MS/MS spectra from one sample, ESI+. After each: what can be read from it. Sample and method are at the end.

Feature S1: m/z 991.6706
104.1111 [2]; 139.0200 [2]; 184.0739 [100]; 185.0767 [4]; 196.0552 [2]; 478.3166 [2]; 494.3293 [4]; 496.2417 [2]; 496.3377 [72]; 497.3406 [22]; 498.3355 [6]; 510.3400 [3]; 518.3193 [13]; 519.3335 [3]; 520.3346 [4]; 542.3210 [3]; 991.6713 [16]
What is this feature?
Ion formula C48H101N2O14P2+; adduct and structure open. Class: Glycerophospholipids. Retention time: 6.5 min.

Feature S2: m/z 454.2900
83.0896 [6]; 98.9878 [12]; 109.1024 [13] C8H13+; 111.0884 [6]; 119.0919 [5]; 124.0203 [10]; 125.1389 [5]; 155.0134 [10]; 173.0204 [9] C3H10O6P+; 184.0729 [10]; 186.0699 [6]; 206.0822 [5] C11H12NO3+; 216.9716 [5]; 237.0629 [4]; 239.2297 [6]; 268.1151 [4]; 282.2761 [27]; 283.2848 [13]; 313.2719 [100] C19H37O3+ (C2H8NO4P lost); 314.2753 [27]; 393.2609 [4]
Which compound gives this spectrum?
Ion formula C21H45NO7P+; adduct and structure open. Class: Glycerophospholipids. Retention time: 6.5 min.

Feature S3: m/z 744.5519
104.0954 [4]; 110.0783 [5]; 135.0039 [6]; 151.0814 [6]; 151.1548 [7]; 184.0723 [100]; 185.0469 [5]; 185.0805 [12] C9H13O4+; 271.0533 [6]; 306.2889 [5]; 323.1378 [7]; 414.9395 [7]; 481.2391 [6]; 487.2774 [6]; 488.2827 [6]; 510.2788 [4]; 546.3501 [7]; 603.5344 [13] C39H71O4+ (C2H8NO4P lost); 604.5360 [6]; 685.3709 [5]; 742.5672 [4]
Identity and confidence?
Ion formula C41H79NO8P+; adduct and structure open. Class: Glycerophospholipids. Retention time: 7.4 min.

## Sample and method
Species: Mus musculus
Mass spectrometer: maXis 4G
Preparation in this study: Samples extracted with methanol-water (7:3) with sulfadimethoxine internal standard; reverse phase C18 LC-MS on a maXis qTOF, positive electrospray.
This injection: extract: methanol-water (7:3); material: blood; treatment: glycocholic acid gavage
Study: Bile acids gavage experiment
